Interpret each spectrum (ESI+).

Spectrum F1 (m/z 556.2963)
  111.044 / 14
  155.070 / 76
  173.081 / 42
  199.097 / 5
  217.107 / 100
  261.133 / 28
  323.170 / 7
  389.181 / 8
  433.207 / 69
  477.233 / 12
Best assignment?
C24H46NO13+; most likely C24H42O13 as [M+NH4]+. No structure assigned. Likely class: Carboxylic acids and derivatives. Estimated probability 0.97. Elutes at 14.2 min.
Assigned peaks: 477.233 = C22H37O11+ (loss of C2H9NO2); 323.170 = C14H27O8+; 261.133 = C12H21O6+; 217.107 = C10H17O5+; 199.097 = C10H15O4+; 173.081 = C8H13O4+; 155.070 = C8H11O3+; 111.044 = C6H7O2+
Possible structures for C24H42O13 [M+NH4]+ (probability): O=C(CCCCC(=O)OCCOCCOC(=O)CCCCC(=O)OCCOCCO)OCCOCCO (in silico): 18%; other: 82%

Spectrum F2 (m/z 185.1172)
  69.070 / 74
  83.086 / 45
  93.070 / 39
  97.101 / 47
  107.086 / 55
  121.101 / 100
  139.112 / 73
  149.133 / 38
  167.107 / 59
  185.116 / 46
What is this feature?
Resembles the [M+H-H2O]+ spectrum of FA 13:1;O2 (m/z 227.1642); the precursor differs by -C3H6. Ion formula C10H17O3+. Treat the relationship as a lead only. Elutes at 14.3 min.
Assigned peaks: 185.116 = precursor; 139.112 = C9H15O+ (loss of CH2O2); 107.086 = C8H11+ (loss of C2H6O3); 97.101 = C7H13+ (loss of C3H4O3); 93.070 = C7H9+ (loss of C3H8O3); 83.086 = C6H11+; 69.070 = C5H9+

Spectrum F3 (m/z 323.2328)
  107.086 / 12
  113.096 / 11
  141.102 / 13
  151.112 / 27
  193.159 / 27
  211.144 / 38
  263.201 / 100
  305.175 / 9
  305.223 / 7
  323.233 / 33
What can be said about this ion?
C18H31N2O3+; most likely C18H30N2O3 as [M+H]+. No structure assigned. Estimated probability 0.82. Elutes at 15.5 min.
Assigned peaks: 323.233 = precursor; 305.223 = C18H29N2O2+ (loss of H2O); 263.201 = C17H27O2+ (loss of CH4N2O); 211.144 = C11H19N2O2+; 193.159 = C13H21O+; 151.112 = C10H15O+; 141.102 = C7H13N2O+; 113.096 = C7H13O+; 107.086 = C8H11+

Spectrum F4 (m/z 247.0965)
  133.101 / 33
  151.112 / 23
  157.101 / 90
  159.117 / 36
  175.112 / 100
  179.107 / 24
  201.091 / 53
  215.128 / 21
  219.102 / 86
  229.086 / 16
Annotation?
Ion formula C14H15O4+; adduct and structure open. Estimated probability 0.99. Elutes at 14.8 min.
Assigned peaks: 229.086 = C14H13O3+ (loss of H2O); 219.102 = C13H15O3+ (loss of CO); 201.091 = C13H13O2+ (loss of CH2O2); 175.112 = C12H15O+ (loss of C2O3); 159.117 = C12H15+ (loss of C2O4); 157.101 = C12H13+ (loss of C2H2O4); 133.101 = C10H13+

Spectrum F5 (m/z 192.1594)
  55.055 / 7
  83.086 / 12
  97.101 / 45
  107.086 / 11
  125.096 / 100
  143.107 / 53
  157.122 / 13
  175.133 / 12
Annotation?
Ion formula C9H22NO3+; adduct and structure open. Estimated probability 1.00. Elutes at 14.4 min.
Assigned peaks: 175.133 = C9H19O3+ (loss of NH3); 157.122 = C9H17O2+ (loss of H2O + NH3); 143.107 = C8H15O2+ (loss of CH7NO); 125.096 = C8H13O+ (loss of CH9NO2); 107.086 = C8H11+ (loss of CH11NO3); 97.101 = C7H13+ (loss of C2H9NO3); 83.086 = C6H11+; 55.055 = C4H7+

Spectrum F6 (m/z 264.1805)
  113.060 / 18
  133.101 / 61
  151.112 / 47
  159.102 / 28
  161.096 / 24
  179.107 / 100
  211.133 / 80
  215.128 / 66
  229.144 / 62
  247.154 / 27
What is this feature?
C12H26NO5+; most likely C12H22O5 as [M+NH4]+. No structure assigned. Estimated probability 1.00. Elutes at 14.3 min.
Assigned peaks: 247.154 = C12H23O5+ (loss of NH3); 229.144 = C12H21O4+ (loss of H2O + NH3); 215.128 = C11H19O4+ (loss of CH7NO); 211.133 = C12H19O3+ (loss of 2 H2O + NH3); 179.107 = C11H15O2+ (loss of CH11NO3); 161.096 = C11H13O+; 159.102 = C8H15O3+; 151.112 = C10H15O+; 133.101 = C10H13+; 113.060 = C6H9O2+

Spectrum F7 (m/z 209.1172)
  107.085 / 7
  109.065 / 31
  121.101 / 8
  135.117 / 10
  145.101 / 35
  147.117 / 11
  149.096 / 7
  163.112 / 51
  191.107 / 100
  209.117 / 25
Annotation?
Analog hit: a known compound | CC(C(=O)O)=C1CCC2(C)CCC(=O)C(C)C2C1=O | [M+H]+ | delta -56.0262 | -C3H4O. That gives C12H16O3 ([M+H]+). Treat the relationship as a lead only. Elutes at 14.1 min.
Assigned peaks: 209.117 = precursor; 191.107 = C12H15O2+ (loss of H2O); 163.112 = C11H15O+ (loss of CH2O2); 149.096 = C10H13O+ (loss of C2H4O2); 147.117 = C11H15+ (loss of CH2O3); 145.101 = C11H13+ (loss of CH2O2 + H2O); 135.117 = C10H15+ (loss of C2H2O3); 109.065 = C7H9O+; 107.085 = C8H11+

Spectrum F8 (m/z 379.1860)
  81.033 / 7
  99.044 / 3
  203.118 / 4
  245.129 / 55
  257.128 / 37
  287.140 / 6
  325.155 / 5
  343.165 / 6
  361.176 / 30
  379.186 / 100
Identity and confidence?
C19H27N2O6+; most likely C19H26N2O6 as [M+H]+. No structure assigned. Estimated probability 0.96. Elutes at 14.0 min.
Assigned peaks: 379.186 = precursor; 361.176 = C19H25N2O5+ (loss of H2O); 343.165 = C19H23N2O4+ (loss of 2 H2O); 325.155 = C19H21N2O3+ (loss of 3 H2O); 287.140 = C16H19N2O3+ (loss of C3H8O3); 257.128 = C15H17N2O2+; 245.129 = C14H17N2O2+; 203.118 = C12H15N2O+; 99.044 = C5H7O2+; 81.033 = C5H5O+
Possible structures for C19H26N2O6 [M+H]+ (probability): Cc1cc2c3c(c1C)C(C)CCn3c(=O)c(=O)n2CC(O)C(O)C(O)CO: 43%; CC(O)C(O)C(O)C(O)C1N2CC3(C)CN1CC1(C=C(C=O)C(=O)C=C31)C2 (in silico): 5%; other: 52%

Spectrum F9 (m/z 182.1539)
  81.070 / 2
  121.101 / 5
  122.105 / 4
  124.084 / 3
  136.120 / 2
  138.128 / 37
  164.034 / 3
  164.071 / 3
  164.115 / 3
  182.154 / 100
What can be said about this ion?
Ion formula C11H20NO+; adduct and structure open. Estimated probability 0.97. Elutes at 15.7 min.
Assigned peaks: 182.154 = precursor; 138.128 = C9H16N+ (loss of C2H4O); 81.070 = C6H9+

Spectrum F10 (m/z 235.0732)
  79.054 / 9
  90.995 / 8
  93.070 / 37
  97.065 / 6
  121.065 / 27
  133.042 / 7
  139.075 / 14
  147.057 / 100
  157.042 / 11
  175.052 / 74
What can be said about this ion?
Ion formula C11H16KO3+; adduct and structure open. Another ion of the same compound would help confirm this. Estimated probability 0.97. Elutes at 14.5 min.
Assigned peaks: 175.052 = C9H12KO+ (loss of C2H4O2); 157.042 = C9H10K+ (loss of C2H6O3); 147.057 = C8H12K+ (loss of C3H4O3); 139.075 = C8H11O2+ (loss of C3H5KO); 133.042 = C7H10K+; 121.065 = C8H9O+; 97.065 = C6H9O+; 93.070 = C7H9+; 90.995 = C4H4K+; 79.054 = C6H7+

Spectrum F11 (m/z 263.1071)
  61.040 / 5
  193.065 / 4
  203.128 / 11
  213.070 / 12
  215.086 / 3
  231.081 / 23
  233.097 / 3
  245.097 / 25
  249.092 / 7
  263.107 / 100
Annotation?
The ion is best explained as C18H15O2+. Elutes at 15.4 min.
Assigned peaks: 263.107 = precursor; 249.092 = C17H13O2+ (loss of CH2); 245.097 = C18H13O+ (loss of H2O); 233.097 = C17H13O+ (loss of CH2O); 231.081 = C17H11O+ (loss of CH4O); 215.086 = C17H11+ (loss of CH4O2); 213.070 = C17H9+ (loss of CH6O2); 193.065 = C14H9O+ (loss of C4H6O)

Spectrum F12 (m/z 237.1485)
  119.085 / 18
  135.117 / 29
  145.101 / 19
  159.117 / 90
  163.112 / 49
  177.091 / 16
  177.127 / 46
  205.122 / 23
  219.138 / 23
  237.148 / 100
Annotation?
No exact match. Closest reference: Methyl jasmonate, CCC=CCC1C(=O)CCC1CC(=O)OC ([M+H]+ 225.1485), shifted by +12.0000 (+C). Ion C14H21O3+, neutral C14H20O3. Treat the relationship as a lead only. Elutes at 15.2 min.
Assigned peaks: 237.148 = precursor; 219.138 = C14H19O2+ (loss of H2O); 205.122 = C13H17O2+ (loss of CH4O); 177.127 = C12H17O+ (loss of C2H4O2); 177.091 = C11H13O2+ (loss of C3H8O); 163.112 = C11H15O+ (loss of C3H6O2); 159.117 = C12H15+ (loss of C2H6O3); 145.101 = C11H13+ (loss of C3H8O3); 135.117 = C10H15+; 119.085 = C9H11+

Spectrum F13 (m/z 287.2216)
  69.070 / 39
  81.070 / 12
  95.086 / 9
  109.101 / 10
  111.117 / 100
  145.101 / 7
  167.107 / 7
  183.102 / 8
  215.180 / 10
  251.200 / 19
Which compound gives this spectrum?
2,2,4-Trimethyl-1,3-pentadienol diisobutyrate, CC(C)C(=O)OCC(C)(C)C(OC(=O)C(C)C)C(C)C; C16H30O4, [M+H]+. No standard was run. Likely class: Carboxylic acids and derivatives. Estimated probability 0.91. Elutes at 15.8 min.
Assigned peaks: 251.200 = C16H27O2+ (loss of 2 H2O); 215.180 = C16H23+ (loss of H8O4); 145.101 = C11H13+; 111.117 = C8H15+; 109.101 = C8H13+; 95.086 = C7H11+; 81.070 = C6H9+; 69.070 = C5H9+
Possible structures for C16H30O4 [M+H]+ (probability): 2,2,4-Trimethyl-1,3-pentadienol diisobutyrate, CC(C)C(=O)OCC(C)(C)C(OC(=O)C(C)C)C(C)C: 91%; other: 9%

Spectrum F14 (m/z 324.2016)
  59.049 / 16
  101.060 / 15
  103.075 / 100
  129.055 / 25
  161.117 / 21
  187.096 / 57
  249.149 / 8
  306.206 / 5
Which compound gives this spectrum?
C14H30NO7+; most likely C14H26O7 as [M+NH4]+. No structure assigned. Estimated probability 0.96. Elutes at 14.9 min.
Assigned peaks: 161.117 = C8H17O3+; 129.055 = C6H9O3+; 103.075 = C5H11O2+; 101.060 = C5H9O2+; 59.049 = C3H7O+

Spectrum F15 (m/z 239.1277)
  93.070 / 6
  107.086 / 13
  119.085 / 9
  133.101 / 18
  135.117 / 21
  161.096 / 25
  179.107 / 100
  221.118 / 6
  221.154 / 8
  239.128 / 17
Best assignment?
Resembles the [M+H]+ spectrum of Loliolide (CC1(C)CC(O)CC2(C)OC(=O)C=C12, m/z 197.1172); the precursor differs by +C2H2O. Formula C13H18O4, [M+H]+. Suggests an acetyl group added. The scaffold is a hypothesis. Elutes at 15.6 min.
Assigned peaks: 239.128 = precursor; 221.118 = C13H17O3+ (loss of H2O); 179.107 = C11H15O2+ (loss of C2H4O2); 161.096 = C11H13O+ (loss of C2H6O3); 135.117 = C10H15+; 133.101 = C10H13+; 119.085 = C9H11+; 107.086 = C8H11+; 93.070 = C7H9+

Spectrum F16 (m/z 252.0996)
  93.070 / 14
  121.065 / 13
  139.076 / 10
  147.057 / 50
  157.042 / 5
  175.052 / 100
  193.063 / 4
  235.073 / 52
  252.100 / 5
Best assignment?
C10H19ClNO4+; most likely C10H15ClO4 as [M+NH4]+. No structure assigned. Estimated probability 0.96. Elutes at 14.5 min.
Assigned peaks: 252.100 = precursor; 235.073 = C10H16ClO4+ (loss of NH3); 193.063 = C8H14ClO3+ (loss of C2H5NO); 175.052 = C8H12ClO2+ (loss of C2H7NO2); 157.042 = C8H10ClO+ (loss of C2H9NO3); 147.057 = C7H12ClO+; 139.076 = C8H11O2+; 121.065 = C8H9O+; 93.070 = C7H9+

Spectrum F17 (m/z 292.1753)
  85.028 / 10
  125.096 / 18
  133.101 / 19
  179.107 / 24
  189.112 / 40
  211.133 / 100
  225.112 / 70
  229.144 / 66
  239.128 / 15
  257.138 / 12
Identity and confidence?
C13H26NO6+; most likely C13H22O6 as [M+NH4]+. No structure assigned. Estimated probability 0.99. Elutes at 13.8 min.
Assigned peaks: 257.138 = C13H21O5+ (loss of H2O + NH3); 239.128 = C13H19O4+ (loss of 2 H2O + NH3); 229.144 = C12H21O4+ (loss of CH5NO2); 225.112 = C12H17O4+ (loss of CH9NO2); 211.133 = C12H19O3+ (loss of CH7NO3); 189.112 = C9H17O4+; 179.107 = C11H15O2+; 133.101 = C10H13+; 125.096 = C8H13O+; 85.028 = C4H5O2+

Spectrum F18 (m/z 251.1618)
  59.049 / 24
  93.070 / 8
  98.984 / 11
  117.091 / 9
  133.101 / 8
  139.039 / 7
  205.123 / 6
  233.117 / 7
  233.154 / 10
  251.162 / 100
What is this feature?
C13H24NaO3+; most likely C13H24O3 as [M+Na]+. No structure assigned. Another ion of the same compound would help confirm this. Estimated probability 0.91. Elutes at 14.6 min.
Assigned peaks: 251.162 = precursor; 133.101 = C10H13+; 117.091 = C6H13O2+; 93.070 = C7H9+; 59.049 = C3H7O+

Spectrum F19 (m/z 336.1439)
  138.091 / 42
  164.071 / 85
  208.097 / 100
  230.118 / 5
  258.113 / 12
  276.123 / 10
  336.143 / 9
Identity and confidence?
Ion formula C17H22NO6+; adduct and structure open. Estimated probability 0.94. Elutes at 15.2 min.
Assigned peaks: 336.143 = precursor; 276.123 = C15H18NO4+ (loss of C2H4O2); 258.113 = C15H16NO3+ (loss of C2H6O3); 230.118 = C14H16NO2+; 208.097 = C11H14NO3+; 164.071 = C9H10NO2+; 138.091 = C8H12NO+

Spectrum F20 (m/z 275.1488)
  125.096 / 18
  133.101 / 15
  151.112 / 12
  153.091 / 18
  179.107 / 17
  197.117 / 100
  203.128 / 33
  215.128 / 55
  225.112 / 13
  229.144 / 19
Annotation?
C13H23O6+; most likely C13H22O6 as [M+H]+. No structure assigned. Estimated probability 0.84. Elutes at 14.7 min.
Assigned peaks: 229.144 = C12H21O4+ (loss of CH2O2); 225.112 = C12H17O4+ (loss of CH6O2); 215.128 = C11H19O4+ (loss of C2H4O2); 203.128 = C10H19O4+ (loss of C3H4O2); 197.117 = C11H17O3+ (loss of C2H6O3); 179.107 = C11H15O2+ (loss of C2H8O4); 153.091 = C9H13O2+; 151.112 = C10H15O+; 133.101 = C10H13+; 125.096 = C8H13O+

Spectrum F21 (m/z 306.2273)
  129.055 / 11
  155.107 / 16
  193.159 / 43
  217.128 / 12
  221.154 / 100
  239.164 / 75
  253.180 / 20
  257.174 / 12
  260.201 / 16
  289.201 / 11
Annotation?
C15H32NO5+; most likely C15H28O5 as [M+NH4]+. No structure assigned. Estimated probability 0.92. Elutes at 15.6 min.
Assigned peaks: 289.201 = C15H29O5+ (loss of NH3); 257.174 = C14H25O4+ (loss of CH7NO); 253.180 = C15H25O3+ (loss of 2 H2O + NH3); 239.164 = C14H23O3+ (loss of CH9NO2); 221.154 = C14H21O2+ (loss of CH11NO3); 193.159 = C13H21O+; 155.107 = C9H15O2+; 129.055 = C6H9O3+

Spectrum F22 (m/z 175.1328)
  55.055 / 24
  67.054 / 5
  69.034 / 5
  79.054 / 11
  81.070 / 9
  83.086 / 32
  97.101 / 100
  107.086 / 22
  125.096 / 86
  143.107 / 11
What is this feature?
C9H19O3+; most likely C9H18O3 as [M+H]+. No structure assigned. Estimated probability 0.98. Elutes at 14.4 min.
Assigned peaks: 143.107 = C8H15O2+ (loss of CH4O); 125.096 = C8H13O+ (loss of CH6O2); 107.086 = C8H11+ (loss of CH8O3); 97.101 = C7H13+ (loss of C2H6O3); 83.086 = C6H11+ (loss of C3H8O3); 81.070 = C6H9+ (loss of C3H10O3); 79.054 = C6H7+ (loss of C3H12O3); 69.034 = C4H5O+; 67.054 = C5H7+; 55.055 = C4H7+
Possible structures for C9H18O3 [M+H]+ (probability): Methyl 8-hydroxyoctanoate, COC(=O)CCCCCCCO: 39%; CCCCCC(O)CC(=O)OC: 3%; other: 58%

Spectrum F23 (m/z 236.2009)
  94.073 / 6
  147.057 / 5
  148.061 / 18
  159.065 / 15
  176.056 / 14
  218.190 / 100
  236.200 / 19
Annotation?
C15H26NO+; most likely C15H25NO as [M+H]+. No structure assigned. Estimated probability 0.91. Elutes at 14.6 min.
Assigned peaks: 236.200 = precursor; 218.190 = C15H24N+ (loss of H2O)

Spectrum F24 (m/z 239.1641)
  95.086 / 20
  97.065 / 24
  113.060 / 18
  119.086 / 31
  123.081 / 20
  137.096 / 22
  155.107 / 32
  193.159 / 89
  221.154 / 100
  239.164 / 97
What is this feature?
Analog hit: 5-(6-Methyl-6-hydroxyheptyl)furan-2(5H)-one | CC(C)(O)CCCCCC1C=CC(=O)O1 | [M+H-H2O]+ | delta +44.0262 | +C2H4O. That gives C14H23O3+. The scaffold is a hypothesis. Elutes at 14.1 min.
Assigned peaks: 239.164 = precursor; 221.154 = C14H21O2+ (loss of H2O); 193.159 = C13H21O+ (loss of CH2O2); 155.107 = C9H15O2+ (loss of C5H8O); 137.096 = C9H13O+; 123.081 = C8H11O+; 119.086 = C9H11+; 113.060 = C6H9O2+; 97.065 = C6H9O+; 95.086 = C7H11+

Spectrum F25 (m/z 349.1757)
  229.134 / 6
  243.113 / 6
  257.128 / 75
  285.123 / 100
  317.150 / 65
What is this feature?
C18H25N2O5+; most likely C18H24N2O5 as [M+H]+. No structure assigned. Estimated probability 0.92. Elutes at 15.3 min.
Assigned peaks: 317.150 = C17H21N2O4+ (loss of CH4O); 285.123 = C16H17N2O3+ (loss of C2H8O2); 257.128 = C15H17N2O2+ (loss of C3H8O3); 243.113 = C14H15N2O2+; 229.134 = C14H17N2O+

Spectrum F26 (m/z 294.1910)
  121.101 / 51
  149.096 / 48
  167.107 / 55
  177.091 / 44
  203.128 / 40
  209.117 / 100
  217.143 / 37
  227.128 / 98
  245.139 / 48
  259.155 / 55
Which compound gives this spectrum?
C13H28NO6+; most likely C13H24O6 as [M+NH4]+. No structure assigned. Estimated probability 0.97. Elutes at 14.8 min.
Assigned peaks: 259.155 = C13H23O5+ (loss of H2O + NH3); 245.139 = C12H21O5+ (loss of CH7NO); 227.128 = C12H19O4+ (loss of CH9NO2); 217.143 = C11H21O4+ (loss of C2H7NO2); 209.117 = C12H17O3+ (loss of CH11NO3); 203.128 = C10H19O4+ (loss of C3H9NO2); 177.091 = C11H13O2+; 167.107 = C10H15O2+; 149.096 = C10H13O+

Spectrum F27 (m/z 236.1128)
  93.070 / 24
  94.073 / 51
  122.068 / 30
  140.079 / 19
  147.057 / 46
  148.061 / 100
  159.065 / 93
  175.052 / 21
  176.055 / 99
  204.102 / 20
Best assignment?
Ion formula C9H18NO6+; adduct and structure open. Estimated probability 0.91. Elutes at 14.5 min.
Assigned peaks: 176.055 = C6H10NO5+ (loss of C3H8O); 159.065 = C7H11O4+ (loss of C2H7NO2); 93.070 = C7H9+

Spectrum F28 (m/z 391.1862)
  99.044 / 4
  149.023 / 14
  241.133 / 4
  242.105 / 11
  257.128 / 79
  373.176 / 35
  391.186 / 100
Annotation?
C20H27N2O6+; most likely C20H26N2O6 as [M+H]+. No structure assigned. Estimated probability 0.77. Elutes at 14.3 min.
Assigned peaks: 391.186 = precursor; 373.176 = C20H25N2O5+ (loss of H2O); 257.128 = C15H17N2O2+; 242.105 = C14H14N2O2+•; 241.133 = C15H17N2O+; 149.023 = C8H5O3+; 99.044 = C5H7O2+

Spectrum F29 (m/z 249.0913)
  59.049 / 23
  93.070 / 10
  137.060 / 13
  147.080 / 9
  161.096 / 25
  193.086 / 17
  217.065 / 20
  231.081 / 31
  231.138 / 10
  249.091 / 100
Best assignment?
Precursor ion composition C17H13O2+; no structure assigned. Elutes at 14.2 min.
Assigned peaks: 249.091 = precursor; 231.081 = C17H11O+ (loss of H2O); 217.065 = C16H9O+ (loss of CH4O)

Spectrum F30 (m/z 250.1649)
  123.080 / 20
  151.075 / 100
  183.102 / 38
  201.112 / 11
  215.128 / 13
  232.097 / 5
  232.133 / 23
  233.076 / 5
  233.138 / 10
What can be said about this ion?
Ion formula C11H24NO5+; adduct and structure open. Estimated probability 0.99. Elutes at 14.2 min.
Assigned peaks: 215.128 = C11H19O4+ (loss of H2O + NH3); 201.112 = C10H17O4+ (loss of CH7NO); 183.102 = C10H15O3+ (loss of CH9NO2); 151.075 = C9H11O2+ (loss of C2H13NO3); 123.080 = C8H11O+

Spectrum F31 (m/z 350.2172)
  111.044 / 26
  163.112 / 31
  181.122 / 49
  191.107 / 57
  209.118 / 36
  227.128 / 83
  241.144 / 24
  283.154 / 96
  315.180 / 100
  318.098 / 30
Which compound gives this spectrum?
C16H32NO7+; most likely C16H28O7 as [M+NH4]+. No structure assigned. Estimated probability 0.99. Elutes at 14.7 min.
Assigned peaks: 315.180 = C16H27O6+ (loss of H2O + NH3); 283.154 = C15H23O5+ (loss of CH9NO2); 241.144 = C13H21O4+; 191.107 = C12H15O2+; 181.122 = C11H17O2+; 163.112 = C11H15O+; 111.044 = C6H7O2+

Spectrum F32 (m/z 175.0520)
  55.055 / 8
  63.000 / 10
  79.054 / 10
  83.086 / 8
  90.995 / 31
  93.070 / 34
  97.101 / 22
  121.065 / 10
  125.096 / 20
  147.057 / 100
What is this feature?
Ion formula C8H12ClO2+; adduct and structure open. Estimated probability 0.99. Elutes at 14.5 min.
Assigned peaks: 147.057 = C7H12ClO+ (loss of CO); 121.065 = C8H9O+ (loss of H3ClO); 93.070 = C7H9+ (loss of CH3ClO2); 90.995 = C3H4ClO+ (loss of C5H8O); 83.086 = C6H11+ (loss of C2HClO2); 79.054 = C6H7+ (loss of C2H5ClO2); 63.000 = C2H4Cl+; 55.055 = C4H7+

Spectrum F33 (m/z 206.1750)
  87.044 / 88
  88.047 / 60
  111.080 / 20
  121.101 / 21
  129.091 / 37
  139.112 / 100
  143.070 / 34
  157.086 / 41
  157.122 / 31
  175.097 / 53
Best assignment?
C10H24NO3+; most likely C10H20O3 as [M+NH4]+. No structure assigned. Estimated probability 0.99. Elutes at 15.8 min.
Assigned peaks: 157.122 = C9H17O2+ (loss of CH7NO); 139.112 = C9H15O+ (loss of CH9NO2); 129.091 = C7H13O2+ (loss of C3H11NO); 111.080 = C7H11O+ (loss of C3H13NO2); 87.044 = C4H7O2+

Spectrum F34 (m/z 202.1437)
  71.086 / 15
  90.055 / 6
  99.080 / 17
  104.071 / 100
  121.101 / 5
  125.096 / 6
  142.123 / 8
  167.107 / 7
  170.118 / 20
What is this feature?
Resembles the [M+H]+ spectrum of a known compound (CCCCCC(=O)NC(C)C(=O)O, m/z 188.1281); the precursor differs by +CH2. So [M+H]+ of C10H19NO3. The link is tentative. Elutes at 14.5 min.
Assigned peaks: 170.118 = C9H16NO2+ (loss of CH4O); 142.123 = C8H16NO+ (loss of C2H4O2); 125.096 = C8H13O+ (loss of C2H7NO2); 104.071 = C4H10NO2+ (loss of C6H10O); 99.080 = C6H11O+; 90.055 = C3H8NO2+; 71.086 = C5H11+

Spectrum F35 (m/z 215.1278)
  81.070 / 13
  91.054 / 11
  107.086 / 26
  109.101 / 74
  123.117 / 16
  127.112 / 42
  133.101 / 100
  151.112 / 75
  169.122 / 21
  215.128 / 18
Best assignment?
Level 3: related to the [M+H-H2O]+ ion of 3-hydroxy-4-decenoic acid, CCCCCC=CC(O)CC(=O)O, with +CH2O2 (+46.0055 Da). Ion formula C11H19O4+. Treat the relationship as a lead only. Elutes at 14.9 min.
Assigned peaks: 215.128 = precursor; 169.122 = C10H17O2+ (loss of CH2O2); 151.112 = C10H15O+ (loss of CH2O2 + H2O); 133.101 = C10H13+ (loss of CH6O4); 123.117 = C9H15+ (loss of C2H4O4); 109.101 = C8H13+; 107.086 = C8H11+; 91.054 = C7H7+; 81.070 = C6H9+

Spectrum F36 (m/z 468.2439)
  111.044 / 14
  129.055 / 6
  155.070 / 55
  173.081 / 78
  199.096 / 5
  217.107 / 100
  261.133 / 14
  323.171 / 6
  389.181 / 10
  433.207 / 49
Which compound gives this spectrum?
C20H38NO11+; most likely C20H34O11 as [M+NH4]+. No structure assigned. Likely class: Carboxylic acids and derivatives. Estimated probability 0.96. Elutes at 13.9 min.
Assigned peaks: 433.207 = C20H33O10+ (loss of H2O + NH3); 389.181 = C18H29O9+ (loss of C2H9NO2); 323.171 = C14H27O8+; 261.133 = C12H21O6+; 217.107 = C10H17O5+; 199.096 = C10H15O4+; 173.081 = C8H13O4+; 155.070 = C8H11O3+; 129.055 = C6H9O3+; 111.044 = C6H7O2+
Possible structures for C20H34O11 [M+NH4]+ (probability): O=C(O)CCCCC(=O)OCCOCCOCCOCCOC(=O)CCCCC(=O)O: 7%; O=C(CCCCC(=O)OCCOCCOC(=O)CCCCC(=O)OCCO)OCCO (in silico): 5%; other: 88%

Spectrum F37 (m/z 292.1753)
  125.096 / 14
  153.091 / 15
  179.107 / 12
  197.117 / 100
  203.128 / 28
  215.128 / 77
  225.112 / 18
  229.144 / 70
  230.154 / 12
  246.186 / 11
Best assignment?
Ion formula C13H26NO6+; adduct and structure open. Estimated probability 0.99. Elutes at 14.7 min.
Assigned peaks: 229.144 = C12H21O4+ (loss of CH5NO2); 225.112 = C12H17O4+ (loss of CH9NO2); 215.128 = C11H19O4+ (loss of C2H7NO2); 203.128 = C10H19O4+ (loss of C3H7NO2); 197.117 = C11H17O3+ (loss of C2H9NO3); 179.107 = C11H15O2+; 153.091 = C9H13O2+; 125.096 = C8H13O+

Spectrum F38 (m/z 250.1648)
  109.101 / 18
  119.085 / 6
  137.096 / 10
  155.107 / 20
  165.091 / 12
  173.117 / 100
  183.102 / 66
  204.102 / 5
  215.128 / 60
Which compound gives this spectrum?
C11H24NO5+; most likely C11H20O5 as [M+NH4]+. No structure assigned. Estimated probability 0.99. Elutes at 13.9 min.
Assigned peaks: 215.128 = C11H19O4+ (loss of H2O + NH3); 183.102 = C10H15O3+ (loss of CH9NO2); 173.117 = C9H17O3+ (loss of C2H7NO2); 165.091 = C10H13O2+ (loss of CH11NO3); 155.107 = C9H15O2+ (loss of C2H9NO3); 137.096 = C9H13O+; 119.085 = C9H11+; 109.101 = C8H13+

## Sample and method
Source given for the study: environmental samples
Sample metadata: extract: PPL solid-phase extraction; method: laboratory 24; material: algae extract
Dataset: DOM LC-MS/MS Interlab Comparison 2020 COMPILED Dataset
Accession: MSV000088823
